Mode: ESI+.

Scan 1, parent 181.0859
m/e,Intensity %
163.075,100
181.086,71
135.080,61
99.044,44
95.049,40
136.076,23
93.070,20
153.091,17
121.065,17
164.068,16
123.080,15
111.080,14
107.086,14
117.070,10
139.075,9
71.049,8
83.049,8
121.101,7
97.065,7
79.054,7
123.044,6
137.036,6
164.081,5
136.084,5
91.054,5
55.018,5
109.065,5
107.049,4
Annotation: Ion formula C10H13O3+; adduct and structure open. Observed at 1.8 min.
Fragment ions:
- 55.018: C3H3O+ (loss of C7H10O2)
- 71.049: C4H7O+ (loss of C6H6O2)
- 79.054: C6H7+ (loss of C4H6O3)
- 83.049: C5H7O+ (loss of C5H6O2)
- 91.054: C7H7+ (loss of C3H6O3)
- 93.070: C7H9+ (loss of C3H4O3)
- 95.049: C6H7O+ (loss of C4H6O2)
- 97.065: C6H9O+ (loss of C4H4O2)
- 99.044: C5H7O2+ (loss of C5H6O)
- 107.086: C8H11+ (loss of C2H2O3)
- 109.065: C7H9O+ (loss of C3H4O2)
- 111.080: C7H11O+ (loss of C3H2O2)
- 117.070: C9H9+ (loss of CH2O2 + H2O)
- 121.065: C8H9O+ (loss of C2H4O2)
- 123.044: C7H7O2+ (loss of C3H6O)
- 135.080: C9H11O+ (loss of CH2O2)
- 139.075: C8H11O2+ (loss of C2H2O)
- 153.091: C9H13O2+ (loss of CO)
- 163.075: C10H11O2+ (loss of H2O)
- 181.086: C10H13O3+ precursor

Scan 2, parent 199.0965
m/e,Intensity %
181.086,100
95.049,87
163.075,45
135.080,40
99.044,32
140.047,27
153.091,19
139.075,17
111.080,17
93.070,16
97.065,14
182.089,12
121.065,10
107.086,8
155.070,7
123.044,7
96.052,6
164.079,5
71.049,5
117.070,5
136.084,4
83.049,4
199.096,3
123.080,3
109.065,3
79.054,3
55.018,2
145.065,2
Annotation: Ion formula C10H15O4+; adduct and structure open. Observed at 1.8 min.
Fragment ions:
- 71.049: C4H7O+ (loss of C6H8O3)
- 93.070: C7H9+ (loss of C3H6O4)
- 95.049: C6H7O+ (loss of C4H8O3)
- 97.065: C6H9O+ (loss of C4H6O3)
- 99.044: C5H7O2+ (loss of C5H8O2)
- 107.086: C8H11+ (loss of C2H4O4)
- 111.080: C7H11O+ (loss of C3H4O3)
- 117.070: C9H9+ (loss of CH6O4)
- 121.065: C8H9O+ (loss of C2H6O3)
- 123.044: C7H7O2+ (loss of C3H8O2)
- 135.080: C9H11O+ (loss of CH2O2 + H2O)
- 139.075: C8H11O2+ (loss of C2H4O2)
- 140.047: C7H8O3+•
- 153.091: C9H13O2+ (loss of CH2O2)
- 155.070: C8H11O3+ (loss of C2H4O)
- 163.075: C10H11O2+ (loss of 2 H2O)
- 181.086: C10H13O3+ (loss of H2O)
- 199.096: C10H15O4+ precursor

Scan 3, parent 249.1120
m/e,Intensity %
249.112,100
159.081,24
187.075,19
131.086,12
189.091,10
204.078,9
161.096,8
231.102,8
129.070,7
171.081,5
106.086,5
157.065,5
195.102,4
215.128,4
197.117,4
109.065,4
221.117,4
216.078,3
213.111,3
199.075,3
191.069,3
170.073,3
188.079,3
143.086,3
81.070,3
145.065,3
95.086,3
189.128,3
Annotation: Ion formula C14H17O4+; adduct and structure open. Observed at 1.8 min.
Fragment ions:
- 81.070: C6H9+ (loss of C8H8O4)
- 95.086: C7H11+ (loss of C7H6O4)
- 109.065: C7H9O+ (loss of C7H8O3)
- 129.070: C10H9+ (loss of C4H8O4)
- 131.086: C10H11+ (loss of C4H6O4)
- 143.086: C11H11+ (loss of C3H6O4)
- 145.065: C10H9O+ (loss of C4H8O3)
- 157.065: C11H9O+ (loss of C3H8O3)
- 159.081: C11H11O+ (loss of C3H6O3)
- 161.096: C11H13O+ (loss of C3H4O3)
- 170.073: C12H10O+•
- 171.081: C12H11O+ (loss of C2H6O3)
- 187.075: C12H11O2+ (loss of C2H6O2)
- 189.091: C12H13O2+ (loss of C2H4O2)
- 195.102: C11H15O3+ (loss of C3H2O)
- 199.075: C13H11O2+ (loss of CH6O2)
- 204.078: C12H12O3+•
- 216.078: C13H12O3+•
- 221.117: C13H17O3+ (loss of CO)
- 231.102: C14H15O3+ (loss of H2O)
- 249.112: C14H17O4+ precursor

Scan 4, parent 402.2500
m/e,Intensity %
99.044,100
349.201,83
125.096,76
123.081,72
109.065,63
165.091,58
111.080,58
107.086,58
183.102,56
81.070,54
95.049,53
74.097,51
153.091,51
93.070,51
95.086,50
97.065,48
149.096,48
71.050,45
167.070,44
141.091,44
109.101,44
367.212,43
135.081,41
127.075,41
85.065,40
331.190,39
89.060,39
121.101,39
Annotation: Ion formula C20H36NO7+; adduct and structure open. Observed at 2.5 min.
Fragment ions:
- 71.050: C4H7O+
- 81.070: C6H9+
- 85.065: C5H9O+
- 89.060: C4H9O2+
- 93.070: C7H9+
- 95.049: C6H7O+
- 95.086: C7H11+
- 97.065: C6H9O+
- 99.044: C5H7O2+
- 107.086: C8H11+
- 109.065: C7H9O+
- 109.101: C8H13+
- 111.080: C7H11O+
- 127.075: C7H11O2+
- 135.081: C9H11O+
- 141.091: C8H13O2+
- 149.096: C10H13O+
- 153.091: C9H13O2+
- 165.091: C10H13O2+
- 167.070: C9H11O3+
- 183.102: C10H15O3+
- 331.190: C20H27O4+ (loss of H9NO3)
- 349.201: C20H29O5+ (loss of 2 H2O + NH3)
- 367.212: C20H31O6+ (loss of H2O + NH3)

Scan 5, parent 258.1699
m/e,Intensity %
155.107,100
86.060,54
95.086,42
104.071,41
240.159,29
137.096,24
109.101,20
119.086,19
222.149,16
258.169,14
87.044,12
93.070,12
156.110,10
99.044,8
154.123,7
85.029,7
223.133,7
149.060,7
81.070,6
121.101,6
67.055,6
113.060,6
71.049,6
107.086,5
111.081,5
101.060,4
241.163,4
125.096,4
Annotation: Ion formula C13H24NO4+; adduct and structure open. Observed at 2.5 min.
Fragment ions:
- 67.055: C5H7+ (loss of C8H17NO4)
- 71.049: C4H7O+ (loss of C9H17NO3)
- 81.070: C6H9+ (loss of C7H15NO4)
- 85.029: C4H5O2+ (loss of C9H19NO2)
- 86.060: C4H8NO+ (loss of C9H16O3)
- 87.044: C4H7O2+ (loss of C9H17NO2)
- 93.070: C7H9+ (loss of C6H15NO4)
- 95.086: C7H11+ (loss of C6H13NO4)
- 99.044: C5H7O2+ (loss of C8H17NO2)
- 101.060: C5H9O2+ (loss of C8H15NO2)
- 104.071: C4H10NO2+ (loss of C9H14O2)
- 107.086: C8H11+ (loss of C5H13NO4)
- 109.101: C8H13+ (loss of C5H11NO4)
- 111.081: C7H11O+ (loss of C6H13NO3)
- 113.060: C6H9O2+ (loss of C7H15NO2)
- 119.086: C9H11+ (loss of C4H13NO4)
- 137.096: C9H13O+ (loss of C4H11NO3)
- 154.123: C9H16NO+ (loss of C4H8O3)
- 155.107: C9H15O2+ (loss of C4H9NO2)
- 222.149: C13H20NO2+ (loss of 2 H2O)
- 223.133: C13H19O3+ (loss of H2O + NH3)
- 240.159: C13H22NO3+ (loss of H2O)
- 258.169: C13H24NO4+ precursor

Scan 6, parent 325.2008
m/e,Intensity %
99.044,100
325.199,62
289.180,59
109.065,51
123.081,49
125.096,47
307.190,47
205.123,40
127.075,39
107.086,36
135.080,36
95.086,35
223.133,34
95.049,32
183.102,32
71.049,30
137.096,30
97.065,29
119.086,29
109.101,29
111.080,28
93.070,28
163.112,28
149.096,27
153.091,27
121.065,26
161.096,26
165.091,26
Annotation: Tentative composition C18H29O5+. Observed at 2.5 min.
Fragment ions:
- 71.049: C4H7O+
- 93.070: C7H9+
- 95.049: C6H7O+
- 95.086: C7H11+
- 97.065: C6H9O+
- 99.044: C5H7O2+
- 107.086: C8H11+
- 109.065: C7H9O+
- 109.101: C8H13+
- 111.080: C7H11O+
- 119.086: C9H11+
- 121.065: C8H9O+
- 127.075: C7H11O2+ (loss of C11H18O3)
- 135.080: C9H11O+ (loss of C9H18O4)
- 137.096: C9H13O+ (loss of C9H16O4)
- 149.096: C10H13O+ (loss of C8H16O4)
- 153.091: C9H13O2+ (loss of C9H16O3)
- 161.096: C11H13O+ (loss of C7H16O4)
- 163.112: C11H15O+ (loss of C7H14O4)
- 165.091: C10H13O2+ (loss of C8H16O3)
- 183.102: C10H15O3+ (loss of C8H14O2)
- 205.123: C13H17O2+ (loss of C5H12O3)
- 223.133: C13H19O3+ (loss of C5H10O2)
- 289.180: C18H25O3+ (loss of 2 H2O)
- 307.190: C18H27O4+ (loss of H2O)
- 325.199: C18H29O5+ precursor

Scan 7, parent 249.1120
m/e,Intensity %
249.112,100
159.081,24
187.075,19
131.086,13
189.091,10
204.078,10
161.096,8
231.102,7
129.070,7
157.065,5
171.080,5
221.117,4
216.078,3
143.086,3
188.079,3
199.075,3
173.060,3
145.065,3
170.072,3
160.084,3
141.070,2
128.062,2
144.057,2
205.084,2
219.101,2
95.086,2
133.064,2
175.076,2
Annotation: Ion formula C14H17O4+; adduct and structure open. Observed at 2.0 min.
Fragment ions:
- 95.086: C7H11+ (loss of C7H6O4)
- 129.070: C10H9+ (loss of C4H8O4)
- 131.086: C10H11+ (loss of C4H6O4)
- 133.064: C9H9O+ (loss of C5H8O3)
- 141.070: C11H9+ (loss of C3H8O4)
- 143.086: C11H11+ (loss of C3H6O4)
- 145.065: C10H9O+ (loss of C4H8O3)
- 157.065: C11H9O+ (loss of C3H8O3)
- 159.081: C11H11O+ (loss of C3H6O3)
- 161.096: C11H13O+ (loss of C3H4O3)
- 170.072: C12H10O+•
- 171.080: C12H11O+ (loss of C2H6O3)
- 173.060: C11H9O2+ (loss of C3H8O2)
- 175.076: C11H11O2+ (loss of C3H6O2)
- 187.075: C12H11O2+ (loss of C2H6O2)
- 189.091: C12H13O2+ (loss of C2H4O2)
- 199.075: C13H11O2+ (loss of CH6O2)
- 204.078: C12H12O3+•
- 216.078: C13H12O3+•
- 219.101: C13H15O3+ (loss of CH2O)
- 221.117: C13H17O3+ (loss of CO)
- 231.102: C14H15O3+ (loss of H2O)
- 249.112: C14H17O4+ precursor

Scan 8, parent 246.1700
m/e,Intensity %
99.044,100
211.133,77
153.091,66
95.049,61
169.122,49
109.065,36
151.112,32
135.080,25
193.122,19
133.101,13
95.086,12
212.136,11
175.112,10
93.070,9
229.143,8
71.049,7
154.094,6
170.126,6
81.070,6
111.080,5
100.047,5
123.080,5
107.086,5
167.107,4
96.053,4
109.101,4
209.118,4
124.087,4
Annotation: Ion formula C12H24NO4+; adduct and structure open. Observed at 1.8 min.
Fragment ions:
- 71.049: C4H7O+ (loss of C8H17NO3)
- 81.070: C6H9+ (loss of C6H15NO4)
- 93.070: C7H9+ (loss of C5H15NO4)
- 95.049: C6H7O+ (loss of C6H17NO3)
- 95.086: C7H11+ (loss of C5H13NO4)
- 99.044: C5H7O2+ (loss of C7H17NO2)
- 107.086: C8H11+ (loss of C4H13NO4)
- 109.065: C7H9O+ (loss of C5H15NO3)
- 111.080: C7H11O+ (loss of C5H13NO3)
- 133.101: C10H13+ (loss of C2H11NO4)
- 135.080: C9H11O+ (loss of C3H13NO3)
- 151.112: C10H15O+ (loss of C2H9NO3)
- 153.091: C9H13O2+ (loss of C3H11NO2)
- 167.107: C10H15O2+ (loss of C2H9NO2)
- 169.122: C10H17O2+ (loss of C2H7NO2)
- 175.112: C12H15O+ (loss of H9NO3)
- 193.122: C12H17O2+ (loss of 2 H2O + NH3)
- 211.133: C12H19O3+ (loss of H2O + NH3)
- 229.143: C12H21O4+ (loss of NH3)

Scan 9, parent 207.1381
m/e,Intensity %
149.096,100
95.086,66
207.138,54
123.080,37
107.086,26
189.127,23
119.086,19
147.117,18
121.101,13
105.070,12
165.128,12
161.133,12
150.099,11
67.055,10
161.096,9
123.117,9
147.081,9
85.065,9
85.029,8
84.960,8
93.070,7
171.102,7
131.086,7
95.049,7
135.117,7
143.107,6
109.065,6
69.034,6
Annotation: Ion formula C13H19O2+; adduct and structure open. Observed at 1.8 min.
Fragment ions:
- 67.055: C5H7+ (loss of C8H12O2)
- 69.034: C4H5O+ (loss of C9H14O)
- 85.029: C4H5O2+ (loss of C9H14)
- 85.065: C5H9O+ (loss of C8H10O)
- 93.070: C7H9+ (loss of C6H10O2)
- 95.049: C6H7O+ (loss of C7H12O)
- 95.086: C7H11+ (loss of C6H8O2)
- 105.070: C8H9+ (loss of C5H10O2)
- 107.086: C8H11+ (loss of C5H8O2)
- 109.065: C7H9O+ (loss of C6H10O)
- 119.086: C9H11+ (loss of C4H8O2)
- 123.117: C9H15+ (loss of C4H4O2)
- 131.086: C10H11+ (loss of C3H8O2)
- 135.117: C10H15+ (loss of C3H4O2)
- 143.107: C8H15O2+ (loss of C5H4)
- 147.081: C10H11O+ (loss of C3H8O)
- 147.117: C11H15+ (loss of C2H4O2)
- 149.096: C10H13O+ (loss of C3H6O)
- 161.096: C11H13O+ (loss of C2H6O)
- 161.133: C12H17+ (loss of CH2O2)
- 165.128: C11H17O+ (loss of C2H2O)
- 189.127: C13H17O+ (loss of H2O)
- 207.138: C13H19O2+ precursor

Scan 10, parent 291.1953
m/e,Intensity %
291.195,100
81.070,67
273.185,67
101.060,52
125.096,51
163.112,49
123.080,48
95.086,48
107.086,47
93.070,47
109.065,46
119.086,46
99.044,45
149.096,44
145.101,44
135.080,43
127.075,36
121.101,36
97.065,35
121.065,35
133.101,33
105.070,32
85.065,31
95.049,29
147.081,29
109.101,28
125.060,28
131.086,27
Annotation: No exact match. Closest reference: FA 18:3;O2 ([M+H-H2O]+ 293.2111), shifted by -2.0157 (-H2). Ion formula C18H27O3+. The link is tentative. Observed at 2.4 min.
Fragment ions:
- 81.070: C6H9+
- 85.065: C5H9O+
- 93.070: C7H9+ (loss of C11H18O3)
- 95.049: C6H7O+ (loss of C12H20O2)
- 95.086: C7H11+ (loss of C11H16O3)
- 97.065: C6H9O+ (loss of C12H18O2)
- 105.070: C8H9+ (loss of C10H18O3)
- 107.086: C8H11+ (loss of C10H16O3)
- 109.065: C7H9O+ (loss of C11H18O2)
- 109.101: C8H13+ (loss of C10H14O3)
- 119.086: C9H11+ (loss of C9H16O3)
- 121.065: C8H9O+ (loss of C10H18O2)
- 131.086: C10H11+ (loss of C8H16O3)
- 133.101: C10H13+ (loss of C8H14O3)
- 135.080: C9H11O+ (loss of C9H16O2)
- 145.101: C11H13+ (loss of C7H14O3)
- 147.081: C10H11O+ (loss of C8H16O2)
- 149.096: C10H13O+ (loss of C8H14O2)
- 163.112: C11H15O+ (loss of C7H12O2)
- 273.185: C18H25O2+ (loss of H2O)
- 291.195: C18H27O3+ precursor

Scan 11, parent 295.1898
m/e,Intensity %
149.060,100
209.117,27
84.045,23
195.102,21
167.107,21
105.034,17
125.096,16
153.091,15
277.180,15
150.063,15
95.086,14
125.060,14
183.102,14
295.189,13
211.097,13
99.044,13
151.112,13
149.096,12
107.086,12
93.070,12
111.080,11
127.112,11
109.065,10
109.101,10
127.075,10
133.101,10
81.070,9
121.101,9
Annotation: Ion formula C17H27O4+; adduct and structure open. Observed at 2.6 min.
Fragment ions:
- 81.070: C6H9+
- 93.070: C7H9+
- 95.086: C7H11+
- 99.044: C5H7O2+ (loss of C12H20O2)
- 105.034: C7H5O+ (loss of C10H22O3)
- 107.086: C8H11+ (loss of C9H16O4)
- 109.065: C7H9O+ (loss of C10H18O3)
- 109.101: C8H13+ (loss of C9H14O4)
- 111.080: C7H11O+ (loss of C10H16O3)
- 125.060: C7H9O2+ (loss of C10H18O2)
- 127.075: C7H11O2+ (loss of C10H16O2)
- 127.112: C8H15O+ (loss of C9H12O3)
- 133.101: C10H13+ (loss of C7H14O4)
- 149.060: C9H9O2+ (loss of C8H18O2)
- 149.096: C10H13O+ (loss of C7H14O3)
- 151.112: C10H15O+ (loss of C7H12O3)
- 153.091: C9H13O2+ (loss of C8H14O2)
- 167.107: C10H15O2+ (loss of C7H12O2)
- 183.102: C10H15O3+ (loss of C7H12O)
- 195.102: C11H15O3+ (loss of C6H12O)
- 209.117: C12H17O3+ (loss of C5H10O)
- 211.097: C11H15O4+ (loss of C6H12)
- 277.180: C17H25O3+ (loss of H2O)
- 295.189: C17H27O4+ precursor

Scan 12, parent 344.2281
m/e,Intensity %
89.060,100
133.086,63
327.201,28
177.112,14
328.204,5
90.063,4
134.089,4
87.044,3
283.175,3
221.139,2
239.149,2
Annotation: heptaethylene glycol, OCCOCCOCCOCCOCCOCCOCCO; C14H30O8, [M+NH4]+. No standard was run. Likely class: Organooxygen compounds. Observed at 1.7 min.
Chance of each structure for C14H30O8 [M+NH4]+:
- heptaethylene glycol, OCCOCCOCCOCCOCCOCCOCCO: 0.96
- something else: 0.04
Fragment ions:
- 89.060: C4H9O2+
- 133.086: C6H13O3+
- 177.112: C8H17O4+ (loss of C6H17NO4)
- 327.201: C14H31O8+ (loss of NH3)

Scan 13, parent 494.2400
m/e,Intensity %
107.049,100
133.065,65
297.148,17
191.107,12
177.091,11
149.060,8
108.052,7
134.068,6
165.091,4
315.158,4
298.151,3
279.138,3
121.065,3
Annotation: Putatively 1,7-bis(4-hydroxyphenyl)-5-[(2R,3R,4S,5S,6R)-3,4,5-trihydroxy-6-(hydroxymethyl)oxan-2-yl]oxyheptan-3-one (C25H32O9, [M+NH4]+): O=C(CCc1ccc(O)cc1)CC(CCc1ccc(O)cc1)OC1OC(CO)C(O)C(O)C1O Regioisomers cannot be ruled out by MS2. (Diarylheptanoids). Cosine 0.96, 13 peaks. Observed at 2.4 min.
Fragment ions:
- 107.049: C7H7O+
- 121.065: C8H9O+
- 133.065: C9H9O+
- 149.060: C9H9O2+
- 165.091: C10H13O2+
- 177.091: C11H13O2+
- 191.107: C12H15O2+
- 297.148: C19H21O3+ (loss of C6H15NO6)
- 315.158: C19H23O4+ (loss of C6H13NO5)

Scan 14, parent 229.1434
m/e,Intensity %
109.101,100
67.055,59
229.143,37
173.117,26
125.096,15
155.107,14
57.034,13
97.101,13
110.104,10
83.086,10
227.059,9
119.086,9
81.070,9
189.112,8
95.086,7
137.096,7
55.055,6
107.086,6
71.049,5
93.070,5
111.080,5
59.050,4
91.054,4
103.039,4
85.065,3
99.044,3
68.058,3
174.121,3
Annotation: Ion formula C12H21O4+; adduct and structure open. May be an in-source fragment. Observed at 2.3 min.
Fragment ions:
- 55.055: C4H7+ (loss of C8H14O4)
- 57.034: C3H5O+ (loss of C9H16O3)
- 59.050: C3H7O+ (loss of C9H14O3)
- 67.055: C5H7+ (loss of C7H14O4)
- 71.049: C4H7O+ (loss of C8H14O3)
- 81.070: C6H9+ (loss of C6H12O4)
- 83.086: C6H11+ (loss of C6H10O4)
- 91.054: C7H7+ (loss of C5H14O4)
- 93.070: C7H9+ (loss of C5H12O4)
- 95.086: C7H11+ (loss of C5H10O4)
- 97.101: C7H13+ (loss of C5H8O4)
- 103.039: C4H7O3+ (loss of C8H14O)
- 107.086: C8H11+ (loss of C4H10O4)
- 109.101: C8H13+ (loss of C4H8O4)
- 111.080: C7H11O+ (loss of C5H10O3)
- 119.086: C9H11+ (loss of C3H10O4)
- 137.096: C9H13O+ (loss of C3H8O3)
- 155.107: C9H15O2+ (loss of C3H6O2)
- 173.117: C9H17O3+ (loss of C3H4O)
- 189.112: C9H17O4+ (loss of C3H4)
- 229.143: C12H21O4+ precursor

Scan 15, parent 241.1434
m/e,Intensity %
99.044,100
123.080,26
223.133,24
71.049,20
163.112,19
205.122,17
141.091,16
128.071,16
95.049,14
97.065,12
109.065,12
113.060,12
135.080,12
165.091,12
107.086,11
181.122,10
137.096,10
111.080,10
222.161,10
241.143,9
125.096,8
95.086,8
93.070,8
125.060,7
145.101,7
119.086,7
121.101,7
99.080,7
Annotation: Ion formula C13H21O4+; adduct and structure open. Observed at 2.0 min.
Chance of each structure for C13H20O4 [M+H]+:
- tridecane-2,5,8,11-tetrone, CCC(=O)CCC(=O)CCC(=O)CCC(C)=O: 0.10
- tridecane-2,5,8,12-tetrone, CC(=O)CCCC(=O)CCC(=O)CCC(C)=O: 0.06
- tridecane-2,5,9,12-tetrone, CC(=O)CCC(=O)CCCC(=O)CCC(C)=O: 0.06
- something else: 0.78
Fragment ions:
- 71.049: C4H7O+ (loss of C9H14O3)
- 93.070: C7H9+ (loss of C6H12O4)
- 95.049: C6H7O+ (loss of C7H14O3)
- 95.086: C7H11+ (loss of C6H10O4)
- 97.065: C6H9O+ (loss of C7H12O3)
- 99.044: C5H7O2+ (loss of C8H14O2)
- 99.080: C6H11O+ (loss of C7H10O3)
- 107.086: C8H11+ (loss of C5H10O4)
- 109.065: C7H9O+ (loss of C6H12O3)
- 111.080: C7H11O+ (loss of C6H10O3)
- 113.060: C6H9O2+ (loss of C7H12O2)
- 119.086: C9H11+ (loss of C4H10O4)
- 125.060: C7H9O2+ (loss of C6H12O2)
- 135.080: C9H11O+ (loss of C4H10O3)
- 137.096: C9H13O+ (loss of C4H8O3)
- 141.091: C8H13O2+ (loss of C5H8O2)
- 145.101: C11H13+ (loss of C2H8O4)
- 163.112: C11H15O+ (loss of C2H6O3)
- 165.091: C10H13O2+ (loss of C3H8O2)
- 181.122: C11H17O2+ (loss of C2H4O2)
- 205.122: C13H17O2+ (loss of 2 H2O)
- 223.133: C13H19O3+ (loss of H2O)
- 241.143: C13H21O4+ precursor

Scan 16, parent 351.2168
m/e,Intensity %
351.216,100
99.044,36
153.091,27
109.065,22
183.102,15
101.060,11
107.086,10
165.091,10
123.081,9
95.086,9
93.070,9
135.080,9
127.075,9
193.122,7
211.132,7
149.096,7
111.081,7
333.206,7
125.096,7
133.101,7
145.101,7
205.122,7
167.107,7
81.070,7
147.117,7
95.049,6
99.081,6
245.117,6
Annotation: Ion formula C20H31O5+; adduct and structure open. Observed at 2.6 min.
Fragment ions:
- 81.070: C6H9+
- 93.070: C7H9+
- 95.049: C6H7O+
- 95.086: C7H11+
- 99.044: C5H7O2+
- 99.081: C6H11O+
- 101.060: C5H9O2+
- 107.086: C8H11+
- 109.065: C7H9O+
- 111.081: C7H11O+
- 127.075: C7H11O2+
- 133.101: C10H13+
- 135.080: C9H11O+
- 145.101: C11H13+
- 147.117: C11H15+
- 149.096: C10H13O+
- 153.091: C9H13O2+ (loss of C11H18O3)
- 165.091: C10H13O2+ (loss of C10H18O3)
- 167.107: C10H15O2+ (loss of C10H16O3)
- 183.102: C10H15O3+ (loss of C10H16O2)
- 193.122: C12H17O2+ (loss of C8H14O3)
- 205.122: C13H17O2+ (loss of C7H14O3)
- 211.132: C12H19O3+ (loss of C8H12O2)
- 333.206: C20H29O4+ (loss of H2O)
- 351.216: C20H31O5+ precursor

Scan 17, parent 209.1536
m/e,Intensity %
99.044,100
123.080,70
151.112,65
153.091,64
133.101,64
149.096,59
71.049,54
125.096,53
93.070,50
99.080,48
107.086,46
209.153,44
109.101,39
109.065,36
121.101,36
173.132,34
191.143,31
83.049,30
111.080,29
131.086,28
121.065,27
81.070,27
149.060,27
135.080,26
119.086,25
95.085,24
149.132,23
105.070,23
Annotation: Ion formula C13H21O2+; adduct and structure open. Observed at 2.0 min.
Fragment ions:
- 71.049: C4H7O+ (loss of C9H14O)
- 81.070: C6H9+ (loss of C7H12O2)
- 83.049: C5H7O+ (loss of C8H14O)
- 93.070: C7H9+ (loss of C6H12O2)
- 95.085: C7H11+ (loss of C6H10O2)
- 99.044: C5H7O2+ (loss of C8H14)
- 99.080: C6H11O+ (loss of C7H10O)
- 105.070: C8H9+ (loss of C5H12O2)
- 107.086: C8H11+ (loss of C5H10O2)
- 109.065: C7H9O+ (loss of C6H12O)
- 109.101: C8H13+ (loss of C5H8O2)
- 111.080: C7H11O+ (loss of C6H10O)
- 119.086: C9H11+ (loss of C4H10O2)
- 121.065: C8H9O+ (loss of C5H12O)
- 131.086: C10H11+ (loss of C3H10O2)
- 133.101: C10H13+ (loss of C3H8O2)
- 135.080: C9H11O+ (loss of C4H10O)
- 149.096: C10H13O+ (loss of C3H8O)
- 149.132: C11H17+ (loss of C2H4O2)
- 151.112: C10H15O+ (loss of C3H6O)
- 153.091: C9H13O2+ (loss of C4H8)
- 173.132: C13H17+ (loss of 2 H2O)
- 191.143: C13H19O+ (loss of H2O)
- 209.153: C13H21O2+ precursor

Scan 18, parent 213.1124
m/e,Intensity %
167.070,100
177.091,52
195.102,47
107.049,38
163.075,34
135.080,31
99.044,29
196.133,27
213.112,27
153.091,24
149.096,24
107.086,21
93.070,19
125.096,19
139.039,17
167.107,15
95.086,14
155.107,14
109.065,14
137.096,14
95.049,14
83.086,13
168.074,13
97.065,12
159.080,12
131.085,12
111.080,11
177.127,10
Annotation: Ion formula C11H17O4+; adduct and structure open. Likely class: Phenols. Observed at 1.9 min.
Fragment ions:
- 83.086: C6H11+ (loss of C5H6O4)
- 93.070: C7H9+ (loss of C4H8O4)
- 95.049: C6H7O+ (loss of C5H10O3)
- 95.086: C7H11+ (loss of C4H6O4)
- 97.065: C6H9O+ (loss of C5H8O3)
- 99.044: C5H7O2+ (loss of C6H10O2)
- 107.049: C7H7O+ (loss of C4H10O3)
- 107.086: C8H11+ (loss of C3H6O4)
- 109.065: C7H9O+ (loss of C4H8O3)
- 111.080: C7H11O+ (loss of C4H6O3)
- 131.085: C10H11+ (loss of CH6O4)
- 135.080: C9H11O+ (loss of C2H6O3)
- 137.096: C9H13O+ (loss of C2H4O3)
- 139.039: C7H7O3+ (loss of C4H10O)
- 149.096: C10H13O+ (loss of CH2O2 + H2O)
- 153.091: C9H13O2+ (loss of C2H4O2)
- 155.107: C9H15O2+ (loss of C2H2O2)
- 159.080: C11H11O+ (loss of 3 H2O)
- 163.075: C10H11O2+ (loss of CH6O2)
- 167.070: C9H11O3+ (loss of C2H6O)
- 167.107: C10H15O2+ (loss of CH2O2)
- 177.091: C11H13O2+ (loss of 2 H2O)
- 195.102: C11H15O3+ (loss of H2O)
- 213.112: C11H17O4+ precursor

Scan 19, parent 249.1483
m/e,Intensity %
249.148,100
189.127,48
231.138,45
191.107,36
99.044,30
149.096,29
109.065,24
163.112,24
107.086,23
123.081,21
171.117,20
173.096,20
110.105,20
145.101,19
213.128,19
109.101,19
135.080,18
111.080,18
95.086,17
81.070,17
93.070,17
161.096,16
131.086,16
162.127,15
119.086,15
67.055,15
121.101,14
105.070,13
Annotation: Ion formula C15H21O3+; adduct and structure open. Observed at 2.4 min.
Fragment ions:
- 67.055: C5H7+ (loss of C10H14O3)
- 81.070: C6H9+ (loss of C9H12O3)
- 93.070: C7H9+ (loss of C8H12O3)
- 95.086: C7H11+ (loss of C8H10O3)
- 99.044: C5H7O2+ (loss of C10H14O)
- 105.070: C8H9+ (loss of C7H12O3)
- 107.086: C8H11+ (loss of C7H10O3)
- 109.065: C7H9O+ (loss of C8H12O2)
- 109.101: C8H13+ (loss of C7H8O3)
- 111.080: C7H11O+ (loss of C8H10O2)
- 119.086: C9H11+ (loss of C6H10O3)
- 131.086: C10H11+ (loss of C5H10O3)
- 135.080: C9H11O+ (loss of C6H10O2)
- 145.101: C11H13+ (loss of C4H8O3)
- 149.096: C10H13O+ (loss of C5H8O2)
- 161.096: C11H13O+ (loss of C4H8O2)
- 163.112: C11H15O+ (loss of C4H6O2)
- 171.117: C13H15+ (loss of C2H6O3)
- 173.096: C12H13O+ (loss of C3H8O2)
- 189.127: C13H17O+ (loss of C2H4O2)
- 191.107: C12H15O2+ (loss of C3H6O)
- 213.128: C15H17O+ (loss of 2 H2O)
- 231.138: C15H19O2+ (loss of H2O)
- 249.148: C15H21O3+ precursor

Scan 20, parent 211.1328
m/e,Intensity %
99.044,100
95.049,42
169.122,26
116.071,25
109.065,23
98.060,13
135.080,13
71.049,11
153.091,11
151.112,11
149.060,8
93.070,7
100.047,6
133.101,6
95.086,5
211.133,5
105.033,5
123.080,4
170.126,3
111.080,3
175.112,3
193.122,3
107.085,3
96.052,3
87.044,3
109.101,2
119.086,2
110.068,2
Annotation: Ion formula C12H19O3+; adduct and structure open. Observed at 1.7 min.
Fragment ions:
- 71.049: C4H7O+ (loss of C8H12O2)
- 93.070: C7H9+ (loss of C5H10O3)
- 95.049: C6H7O+ (loss of C6H12O2)
- 95.086: C7H11+ (loss of C5H8O3)
- 99.044: C5H7O2+ (loss of C7H12O)
- 105.033: C7H5O+ (loss of C5H14O2)
- 109.065: C7H9O+ (loss of C5H10O2)
- 133.101: C10H13+ (loss of C2H6O3)
- 135.080: C9H11O+ (loss of C3H8O2)
- 149.060: C9H9O2+ (loss of C3H10O)
- 151.112: C10H15O+ (loss of C2H4O2)
- 153.091: C9H13O2+ (loss of C3H6O)
- 169.122: C10H17O2+ (loss of C2H2O)
- 211.133: C12H19O3+ precursor

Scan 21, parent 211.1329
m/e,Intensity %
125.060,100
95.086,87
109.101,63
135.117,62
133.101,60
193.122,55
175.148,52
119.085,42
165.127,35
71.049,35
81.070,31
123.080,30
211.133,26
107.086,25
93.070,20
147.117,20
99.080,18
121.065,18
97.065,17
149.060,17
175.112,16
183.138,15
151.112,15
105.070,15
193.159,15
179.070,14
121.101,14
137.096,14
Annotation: Ion formula C12H19O3+; adduct and structure open. Observed at 2.2 min.
Fragment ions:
- 71.049: C4H7O+ (loss of C8H12O2)
- 81.070: C6H9+ (loss of C6H10O3)
- 93.070: C7H9+ (loss of C5H10O3)
- 95.086: C7H11+ (loss of C5H8O3)
- 97.065: C6H9O+ (loss of C6H10O2)
- 99.080: C6H11O+ (loss of C6H8O2)
- 105.070: C8H9+ (loss of C4H10O3)
- 107.086: C8H11+ (loss of C4H8O3)
- 109.101: C8H13+ (loss of C4H6O3)
- 119.085: C9H11+ (loss of C3H8O3)
- 121.065: C8H9O+ (loss of C4H10O2)
- 125.060: C7H9O2+ (loss of C5H10O)
- 133.101: C10H13+ (loss of C2H6O3)
- 135.117: C10H15+ (loss of C2H4O3)
- 137.096: C9H13O+ (loss of C3H6O2)
- 147.117: C11H15+ (loss of CH2O2 + H2O)
- 149.060: C9H9O2+ (loss of C3H10O)
- 151.112: C10H15O+ (loss of C2H4O2)
- 165.127: C11H17O+ (loss of CH2O2)
- 175.112: C12H15O+ (loss of 2 H2O)
- 183.138: C11H19O2+ (loss of CO)
- 193.122: C12H17O2+ (loss of H2O)
- 211.133: C12H19O3+ precursor

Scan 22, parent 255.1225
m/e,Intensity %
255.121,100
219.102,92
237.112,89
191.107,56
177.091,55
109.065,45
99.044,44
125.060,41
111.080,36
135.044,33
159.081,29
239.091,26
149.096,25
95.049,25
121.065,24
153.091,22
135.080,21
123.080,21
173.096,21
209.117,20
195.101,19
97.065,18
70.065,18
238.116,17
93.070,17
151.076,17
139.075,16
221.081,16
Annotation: Best formula C13H18O5 as [M+H]+; not identified further. Observed at 1.9 min.
Fragment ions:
- 93.070: C7H9+ (loss of C6H10O5)
- 95.049: C6H7O+ (loss of C7H12O4)
- 97.065: C6H9O+ (loss of C7H10O4)
- 99.044: C5H7O2+ (loss of C8H12O3)
- 109.065: C7H9O+ (loss of C6H10O4)
- 111.080: C7H11O+ (loss of C6H8O4)
- 121.065: C8H9O+ (loss of C5H10O4)
- 125.060: C7H9O2+ (loss of C6H10O3)
- 135.044: C8H7O2+ (loss of C5H12O3)
- 135.080: C9H11O+ (loss of C4H8O4)
- 139.075: C8H11O2+ (loss of C5H8O3)
- 149.096: C10H13O+ (loss of C3H6O4)
- 151.076: C9H11O2+ (loss of C4H8O3)
- 153.091: C9H13O2+ (loss of C4H6O3)
- 159.081: C11H11O+ (loss of C2H8O4)
- 173.096: C12H13O+ (loss of CH6O4)
- 177.091: C11H13O2+ (loss of C2H6O3)
- 191.107: C12H15O2+ (loss of CH2O2 + H2O)
- 195.101: C11H15O3+ (loss of C2H4O2)
- 209.117: C12H17O3+ (loss of CH2O2)
- 219.102: C13H15O3+ (loss of 2 H2O)
- 221.081: C12H13O4+ (loss of CH6O)
- 237.112: C13H17O4+ (loss of H2O)
- 239.091: C12H15O5+ (loss of CH4)
- 255.121: C13H19O5+ precursor

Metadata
Source: Homo sapiens
Acquired on: Q Exactive
Study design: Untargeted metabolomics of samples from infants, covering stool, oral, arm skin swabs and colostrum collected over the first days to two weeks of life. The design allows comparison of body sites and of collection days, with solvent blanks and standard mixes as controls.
This injection: time: day 5; method: C18 reverse phase, positive ESI, Q Exactive; extract: ethanol-water (9:1); material: arm skin swab
Tags: SEED, untargeted metabolomics, fecal
Repository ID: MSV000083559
